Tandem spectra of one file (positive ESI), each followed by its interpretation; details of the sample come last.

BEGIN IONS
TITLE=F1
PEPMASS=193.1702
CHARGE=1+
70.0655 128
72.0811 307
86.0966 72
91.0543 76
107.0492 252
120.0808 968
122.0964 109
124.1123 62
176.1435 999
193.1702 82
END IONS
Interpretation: Ion C12H21N2+, likely [M+H]+ of C12H20N2; structure open. (p = 0.85). Retention 2.1 min.
Peak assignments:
- 193.1702 = C12H21N2+ precursor
- 176.1435 = C12H18N+ loss of NH3
- 124.1123 = C8H14N+ loss of C4H7N
- 122.0964 = C8H12N+ loss of C4H9N
- 120.0808 = C8H10N+ loss of C4H11N
- 91.0543 = C7H7+
- 86.0966 = C5H12N+
- 72.0811 = C4H10N+
- 70.0655 = C4H8N+
Candidates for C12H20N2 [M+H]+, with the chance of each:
- 23% Amiflamine, Cc1cc(N(C)C)ccc1CC(C)N
- 77% not listed

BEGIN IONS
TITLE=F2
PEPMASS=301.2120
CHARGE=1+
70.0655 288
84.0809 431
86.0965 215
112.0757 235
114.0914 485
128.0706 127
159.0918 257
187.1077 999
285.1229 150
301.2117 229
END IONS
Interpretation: The ion is C15H29N2O4+. (p = 0.99). Retention 2.2 min.
Peak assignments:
- 301.2117 = C15H29N2O4+ precursor
- 187.1077 = C8H15N2O3+
- 159.0918 = C10H11N2+
- 128.0706 = C6H10NO2+
- 114.0914 = C6H12NO+
- 112.0757 = C6H10NO+
- 86.0965 = C5H12N+
- 84.0809 = C5H10N+
- 70.0655 = C4H8N+

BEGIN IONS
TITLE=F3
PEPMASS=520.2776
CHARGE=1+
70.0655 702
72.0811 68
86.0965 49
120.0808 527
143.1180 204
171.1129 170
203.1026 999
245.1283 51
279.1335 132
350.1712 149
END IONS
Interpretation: Ion C25H38N5O7+, likely [M+H]+ of C25H37N5O7; structure open. Likely class: Polypeptides. (p = 1.00). Retention 2.2 min.
Peak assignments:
- 350.1712 = C17H24N3O5+
- 279.1335 = C14H19N2O4+
- 245.1283 = C14H17N2O2+
- 203.1026 = C8H15N2O4+
- 171.1129 = C8H15N2O2+
- 143.1180 = C7H15N2O+
- 120.0808 = C8H10N+
- 86.0965 = C5H12N+
- 72.0811 = C4H10N+
- 70.0655 = C4H8N+
Candidates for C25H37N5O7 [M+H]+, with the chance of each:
- 14% CC(N)C(=O)NC(C(=O)NC(Cc1ccccc1)C(=O)N1CCCC1C(=O)NC(CO)C(=O)O)C(C)C (in silico)
- 86% not listed

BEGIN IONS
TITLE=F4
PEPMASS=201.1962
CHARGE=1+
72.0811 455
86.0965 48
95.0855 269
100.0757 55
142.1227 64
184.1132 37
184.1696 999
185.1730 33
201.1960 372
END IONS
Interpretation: Ion C11H25N2O+, likely [M+H]+ of C11H24N2O; structure open. Likely class: Carboximidic acids and derivatives. (p = 0.98). Retention 2.2 min.
Peak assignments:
- 201.1960 = C11H25N2O+ precursor
- 184.1696 = C11H22NO+ loss of NH3
- 142.1227 = C8H16NO+ loss of C3H9N
- 100.0757 = C5H10NO+
- 95.0855 = C7H11+
- 86.0965 = C5H12N+
- 72.0811 = C4H10N+

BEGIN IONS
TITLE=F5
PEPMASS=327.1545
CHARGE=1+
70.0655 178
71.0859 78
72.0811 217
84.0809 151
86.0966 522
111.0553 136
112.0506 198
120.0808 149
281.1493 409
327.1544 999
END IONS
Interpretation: Ion formula probably C15H23N2O6+. (p = 0.80). Retention 2.2 min.
Peak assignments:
- 327.1544 = C15H23N2O6+ precursor
- 281.1493 = C14H21N2O4+ loss of CH2O2
- 120.0808 = C8H10N+
- 111.0553 = C5H7N2O+
- 86.0966 = C5H12N+
- 84.0809 = C5H10N+
- 72.0811 = C4H10N+
- 71.0859 = C5H11+
- 70.0655 = C4H8N+

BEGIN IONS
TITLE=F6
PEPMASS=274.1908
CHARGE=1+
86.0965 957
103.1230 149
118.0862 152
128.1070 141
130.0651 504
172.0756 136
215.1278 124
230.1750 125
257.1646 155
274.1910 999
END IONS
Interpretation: Ion C16H24N3O+, likely [M+H]+ of C16H23N3O; structure open. Likely class: Indoles and derivatives. (p = 0.92). Retention 2.3 min.
Peak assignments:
- 274.1910 = C16H24N3O+ precursor
- 257.1646 = C16H21N2O+ loss of NH3
- 172.0756 = C11H10NO+
- 130.0651 = C9H8N+
- 128.1070 = C7H14NO+
- 103.1230 = C5H15N2+
- 86.0965 = C5H12N+
Candidates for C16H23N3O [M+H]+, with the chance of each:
- 20% NCCCCCNC(=O)CCc1c[nH]c2ccccc12 (in silico)
- 80% not listed

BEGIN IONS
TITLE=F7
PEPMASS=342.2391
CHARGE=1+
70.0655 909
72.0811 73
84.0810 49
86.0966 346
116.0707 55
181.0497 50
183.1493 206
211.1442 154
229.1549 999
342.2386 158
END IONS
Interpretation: Level 2: diprotin A | C17H31N3O4 | [M+H]+ | CCC(C)C(N)C(=O)N1CCCC1C(=O)NC(C(=O)O)C(C)CC Isomers are not excluded. Belongs to Organic acids and derivatives / Carboxylic acids and derivatives. Retention 2.3 min.
Peak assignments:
- 342.2386 = C17H32N3O4+ precursor
- 229.1549 = C11H21N2O3+
- 211.1442 = C11H19N2O2+
- 183.1493 = C10H19N2O+
- 116.0707 = C5H10NO2+
- 86.0966 = C5H12N+
- 84.0810 = C5H10N+
- 72.0811 = C4H10N+
- 70.0655 = C4H8N+

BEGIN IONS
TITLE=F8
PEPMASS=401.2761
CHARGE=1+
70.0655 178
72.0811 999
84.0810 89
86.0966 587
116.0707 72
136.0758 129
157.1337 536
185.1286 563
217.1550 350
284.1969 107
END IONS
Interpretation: Ion C19H37N4O5+, likely [M+H]+ of C19H36N4O5; structure open. Likely class: Polypeptides. (p = 0.97). Retention 2.3 min.
Peak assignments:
- 284.1969 = C14H26N3O3+
- 217.1550 = C10H21N2O3+
- 185.1286 = C9H17N2O2+
- 157.1337 = C8H17N2O+
- 136.0758 = C8H10NO+
- 116.0707 = C5H10NO2+
- 86.0966 = C5H12N+
- 84.0810 = C5H10N+
- 72.0811 = C4H10N+
- 70.0655 = C4H8N+
Candidates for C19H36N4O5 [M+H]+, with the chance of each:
- 29% CCC(C)C(NC(=O)C(C)N)C(=O)NC(C(=O)NC(C(=O)O)C(C)C)C(C)C
- 3% CC(C)CC(NC(=O)C(C)N)C(=O)NC(C(=O)NC(C(=O)O)C(C)C)C(C)C (in silico)
- 68% not listed

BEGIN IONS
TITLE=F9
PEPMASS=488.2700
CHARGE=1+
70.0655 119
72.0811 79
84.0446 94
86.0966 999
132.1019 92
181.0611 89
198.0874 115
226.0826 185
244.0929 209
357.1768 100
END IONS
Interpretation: Ion C21H38N5O8+, likely [M+H]+ of C21H37N5O8; structure open. Likely class: Polypeptides. (p = 0.94). Retention 2.3 min.
Peak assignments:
- 357.1768 = C15H25N4O6+
- 244.0929 = C9H14N3O5+
- 226.0826 = C9H12N3O4+
- 198.0874 = C8H12N3O3+
- 181.0611 = C8H9N2O3+
- 132.1019 = C6H14NO2+
- 86.0966 = C5H12N+
- 84.0446 = C4H6NO+
- 72.0811 = C4H10N+
- 70.0655 = C4H8N+

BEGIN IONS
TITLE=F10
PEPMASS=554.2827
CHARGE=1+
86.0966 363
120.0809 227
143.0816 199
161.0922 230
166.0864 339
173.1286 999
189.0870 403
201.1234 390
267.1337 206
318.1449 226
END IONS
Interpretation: Ion C25H40N5O9+, likely [M+H]+ of C25H39N5O9; structure open. Likely class: Polypeptides. (p = 0.99). Retention 2.3 min.
Peak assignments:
- 318.1449 = C16H20N3O4+
- 267.1337 = C13H19N2O4+
- 201.1234 = C9H17N2O3+
- 189.0870 = C7H13N2O4+
- 173.1286 = C8H17N2O2+
- 166.0864 = C9H12NO2+
- 161.0922 = C6H13N2O3+
- 143.0816 = C6H11N2O2+
- 120.0809 = C8H10N+
- 86.0966 = C5H12N+
Candidates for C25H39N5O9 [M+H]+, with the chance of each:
- 17% CC(C)CC(NC(=O)C(N)CO)C(=O)NC(CO)C(=O)NC(C(=O)NC(Cc1ccccc1)C(=O)O)C(C)O (in silico)
- 83% not listed

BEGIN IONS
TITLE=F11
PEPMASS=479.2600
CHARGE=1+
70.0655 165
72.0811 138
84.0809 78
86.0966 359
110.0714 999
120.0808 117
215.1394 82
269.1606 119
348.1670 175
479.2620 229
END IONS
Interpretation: The ion is C22H35N6O6+. Likely class: Polypeptides. (p = 0.94). Retention 2.3 min.
Peak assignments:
- 479.2620 = C22H35N6O6+ precursor
- 348.1670 = C16H22N5O4+
- 269.1606 = C12H21N4O3+
- 215.1394 = C10H19N2O3+
- 120.0808 = C8H10N+
- 110.0714 = C5H8N3+
- 86.0966 = C5H12N+
- 84.0809 = C5H10N+
- 72.0811 = C4H10N+
- 70.0655 = C4H8N+

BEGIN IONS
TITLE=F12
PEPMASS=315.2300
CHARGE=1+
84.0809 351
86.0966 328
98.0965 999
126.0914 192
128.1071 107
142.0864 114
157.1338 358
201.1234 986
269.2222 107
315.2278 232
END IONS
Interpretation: The ion is C16H31N2O4+. Likely class: Carboxylic acids and derivatives. (p = 0.95). Retention 2.3 min.
Peak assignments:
- 315.2278 = C16H31N2O4+ precursor
- 269.2222 = C15H29N2O2+ loss of CH2O2
- 201.1234 = C9H17N2O3+
- 157.1338 = C8H17N2O+
- 142.0864 = C7H12NO2+
- 128.1071 = C7H14NO+
- 126.0914 = C7H12NO+
- 98.0965 = C6H12N+
- 86.0966 = C5H12N+
- 84.0809 = C5H10N+

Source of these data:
Organism or sample type: Homo sapiens
Mass spectrometer: Q Exactive
Study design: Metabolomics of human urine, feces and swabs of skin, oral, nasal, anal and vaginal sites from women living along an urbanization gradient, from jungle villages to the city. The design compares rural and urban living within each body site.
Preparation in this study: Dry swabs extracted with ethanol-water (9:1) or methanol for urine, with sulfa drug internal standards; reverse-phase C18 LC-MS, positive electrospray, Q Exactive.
Clinical group: healthy
Method: C18 positive ESI, Q Exactive
Material: feces
Extract: ethanol-water (9:1)
Study: Amerindians UrbanizationGradient
Accession: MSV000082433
